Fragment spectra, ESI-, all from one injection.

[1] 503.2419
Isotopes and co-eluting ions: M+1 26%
strong (>30%): 245.043 [C6H14O8P-] 152.996 [C3H6O5P-] 231.212 [C17H27-]
medium (5-30%): 275.203 171.005
Call: [M-H]- of LPG 18:4, C24H41O9P (rule-based lipid annotation). Double-bond position and branching are not determined. It comes off at 6.9 min. Collision energy 30.

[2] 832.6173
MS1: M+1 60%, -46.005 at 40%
strong (>30%): 786.612 [C44H84NO10- (CH2O2 lost)]
medium (5-30%): 382.332 [C23H44NO3-] 179.053 624.569
weak (<5%): 354.850
Call: Composition C45H86NO12-; not identified further. Likely class: Fatty Acyls. Confidence 1.00. It comes off at 10.1 min. Collision energy 30.

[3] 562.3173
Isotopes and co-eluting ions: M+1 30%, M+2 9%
strong (>30%): 277.217 [C18H29O2-]
medium (5-30%): 502.295 [C25H45NO7P- (C2H4O2 lost)] 224.069 [C7H15NO5P-] 280.236
weak (<5%): 277.338 279.234 242.079 253.094
Call: Fragments are those of a lysophosphatidylcholine. Mass fits LPC 18:3, C26H48NO7P, as [M+HCOO]-. It comes off at 6.8 min. Collision energy 30.

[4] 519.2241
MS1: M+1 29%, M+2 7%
strong (>30%): 161.024 [C9H5O3-]
medium (5-30%): 519.225 [precursor] 179.035 [C9H7O4-] 133.029 [C8H5O2-] 135.045 [C8H7O2-]
Call: Ion formula probably C27H35O10-. Confidence 0.73. It comes off at 4.8 min. Collision energy 30.

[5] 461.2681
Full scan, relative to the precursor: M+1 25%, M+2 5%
strong (>30%): 279.233 [C18H31O2- (C5H11O5P lost)]
weak (<5%): 279.332 199.037
Call: Ion C23H42O7P-, likely [M-H]- of C23H43O7P; structure open. Likely class: Glycerophospholipids. Confidence 0.98. It comes off at 8.2 min. Collision energy 30.
Ranked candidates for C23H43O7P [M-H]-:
- CCCCCC=CCC=CCCCCCCCC(=O)OCC(O)COP(=O)(O)OCC (0.50)
- CCCCCC=CCC=CCCCCCCCC(=O)OC(CO)COP(=O)(O)OCC (in silico) (0.04)
- none of these (0.46)

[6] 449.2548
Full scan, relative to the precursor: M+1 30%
strong (>30%): 161.024 [C9H5O3-]
medium (5-30%): 287.222 [C16H31O4- (C9H6O3 lost)] 135.043 162.026 449.251 [precursor] 133.027 163.028
Call: Ion C25H37O7-, likely [M-H]- of C25H38O7; structure open. Likely class: Cinnamic acids and derivatives. Confidence 0.99. It comes off at 5.5 min. Collision energy 30.

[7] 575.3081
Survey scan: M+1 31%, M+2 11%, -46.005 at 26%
strong (>30%): 293.212 [C18H29O3-]
medium (5-30%): 275.203 253.092 [C9H17O8-] 224.141
Call: Composition C28H47O12-; not identified further. Likely class: Fatty Acyls. Confidence 0.99. It comes off at 5.4 min. Collision energy 30.

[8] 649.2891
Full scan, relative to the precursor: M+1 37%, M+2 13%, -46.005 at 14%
strong (>30%): 605.299 [C32H45O11- (CO2 lost)]
medium (5-30%): 161.024 [C9H5O3-]
weak (<5%): 605.457 301.138 563.288
Call: Composition C33H45O13-; not identified further. Confidence 0.99. It comes off at 5.0 min. Collision energy 30.

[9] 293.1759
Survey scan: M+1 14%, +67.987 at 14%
strong (>30%): 221.154 [C14H21O2- (C3H4O2 lost)] 220.147 [C14H20O2-•]
medium (5-30%): 236.107 205.123 [C13H17O2- (C4H8O2 lost)] 192.116 177.092 [C11H13O2- (C6H12O2 lost)]
Call: Precursor ion composition C17H25O4-; no structure assigned. It comes off at 4.8 min. Collision energy 30.

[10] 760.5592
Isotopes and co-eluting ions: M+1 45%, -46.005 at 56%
strong (>30%): 714.555 [C40H76NO9- (CH2O2 lost)]
medium (5-30%): 534.486 552.503 119.036 179.057 [C6H11O6-]
Call: Composition C41H78NO11-; not identified further. Likely class: Sphingolipids. Confidence 1.00. It comes off at 11.0 min. Collision energy 30.

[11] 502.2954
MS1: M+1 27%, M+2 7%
strong (>30%): 277.217 [C18H29O2-]
weak (<5%): 277.334 242.081
Call: Ion C25H45NO7P-, likely [M-H]- of C25H46NO7P; structure open. Likely class: Glycerophospholipids. Confidence 0.97. It comes off at 6.5 min. Collision energy 30.
Ranked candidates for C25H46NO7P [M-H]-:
- CCC=CCC=CCC=CCCCCCCCC(=O)OCC(O)COP(=O)(O)OCCN(C)C (0.43)
- none of these (0.57)

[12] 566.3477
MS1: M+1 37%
strong (>30%): 281.248 [C18H33O2-]
medium (5-30%): 506.326 [C25H49NO7P- (C2H4O2 lost)] 224.070
weak (<5%): 242.080 [C7H17NO6P-] 193.909
Call: lysophosphatidylcholine; LPC 18:1; C26H52NO7P; [M+HCOO]-. It comes off at 7.5 min. Collision energy 30.

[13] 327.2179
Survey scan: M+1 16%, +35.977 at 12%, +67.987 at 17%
strong (>30%): 171.103 [C9H15O3- (C9H16O2 lost)] 211.135 209.119 [C12H17O3- (C6H14O2 lost)] 229.145 [C12H21O4- (C6H10O lost)] 183.139 [C11H19O2- (C7H12O3 lost)]
Call: Ion C18H31O5-, likely [M-H]- of C18H32O5; structure open. Likely class: Fatty Acyls. Confidence 0.97. It comes off at 4.5 min. Collision energy 30.

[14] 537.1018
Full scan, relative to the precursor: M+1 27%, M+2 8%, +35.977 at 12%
strong (>30%): 375.070
medium (5-30%): 161.024 [C9H5O3-] 201.017 [C9H6NaO4-] 179.034 [C9H7O4-]
weak (<5%): 335.080 375.738 375.187
Call: Composition C25H22NaO12-; not identified further. Likely class: Organooxygen compounds. This ion alone may not settle the call. Confidence 0.97. It comes off at 4.6 min. Collision energy 30.

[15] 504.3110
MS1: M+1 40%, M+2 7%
strong (>30%): 279.233 [C18H31O2-]
medium (5-30%): 224.069 [C7H15NO5P-]
weak (<5%): 279.327
Call: Ion C25H47NO7P-, likely [M-H]- of C25H48NO7P; structure open. Likely class: Glycerophospholipids. Confidence 0.99. It comes off at 7.0 min. Collision energy 30.
Ranked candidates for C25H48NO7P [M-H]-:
- CCCCCC=CCC=CCCCCCCCC(=O)OCC(O)COP(=O)(O)OCCN(C)C (in silico) (0.13)
- CCCCCC=CCC=CCCCCCCCC(=O)OC(CO)COP(=O)(O)OCCN(C)C (0.13)
- none of these (0.74)

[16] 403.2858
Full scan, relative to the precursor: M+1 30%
strong (>30%): 117.034 [C8H5O-]
medium (5-30%): 403.284 [precursor] 161.023 104.064
Call: Ion C25H39O4-, likely [M-H]- of C25H40O4; structure open. Likely class: Benzene and substituted derivatives. Confidence 0.98. It comes off at 8.2 min. Collision energy 30.
Ranked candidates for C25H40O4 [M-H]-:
- bis(2-ethylhexyl) 2-phenylpropanedioate, CCCCC(CC)COC(=O)C(C(=O)OCC(CC)CCCC)c1ccccc1 (0.16)
- hexadecyl 3-(3,4-dihydroxyphenyl)prop-2-enoate, CCCCCCCCCCCCCCCCOC(=O)C=Cc1ccc(O)c(O)c1 (0.11)
- bis(2-ethylhexyl) cyclohepta-1,3,6-triene-1,2-dicarboxylate, CCCCC(CC)COC(=O)C1=C(C(=O)OCC(CC)CCCC)C=CCC=C1 (0.04)
- none of these (0.69)

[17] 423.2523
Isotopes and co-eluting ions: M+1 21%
strong (>30%): 255.233 [C16H31O2- (C4H9O5P lost)]
Call: Ion C20H40O7P-, likely [M-H]- of C20H41O7P; structure open. Likely class: Glycerophospholipids. Confidence 0.97. It comes off at 8.4 min. Collision energy 30.
Ranked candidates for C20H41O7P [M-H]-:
- CCCCCCCCCCCCCCCC(=O)OCC(O)COP(=O)(O)OC (0.46)
- CCCCCCCCCCCCCCCC(=O)OC(CO)COP(=O)(O)OC (in silico) (0.04)
- none of these (0.50)

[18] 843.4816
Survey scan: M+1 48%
strong (>30%): 421.236 185.022 [C4H10O6P-] 253.217 [C16H29O2-]
weak (<5%): 447.255 167.012
Call: Composition C40H77O14P2-; not identified further. Likely class: Glycerophospholipids. This ion alone may not settle the call. Confidence 0.91. It comes off at 8.1 min. Collision energy 30.

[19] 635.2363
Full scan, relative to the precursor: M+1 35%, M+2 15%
strong (>30%): 161.024 [C9H5O3-] 591.245 [C30H39O12- (CO2 lost)]
medium (5-30%): 549.242 529.338 179.033 135.045 [C8H7O2-] 547.345 375.068
Call: Ion C31H39O14-, likely [M-H]- of C31H40O14; structure open. Confidence 0.96. It comes off at 4.6 min. Collision energy 30.

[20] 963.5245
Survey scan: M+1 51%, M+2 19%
strong (>30%): 481.258
medium (5-30%): 245.044 [C6H14O8P-]
weak (<5%): 253.217 [C16H29O2-] 481.376
Call: Composition C44H85O18P2-; not identified further. Likely class: Glycerophospholipids. This ion alone may not settle the call. Confidence 0.98. It comes off at 7.5 min. Collision energy 30.

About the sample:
Source: Ipomoea batatas
Instrument: Shimadzu LCMS-9030
Sample: strain: Blesbok; material: leaves; extract: 80% methanol; method: reversed-phase C18, negative mode, Shimadzu LCMS-9030 qTOF; number: 1; sample source: leaves Biological Replication
Project: Metabolomic profiles of sweet potato (Ipomoea batatas) cultivars: Insights into biochemical differences
Accession: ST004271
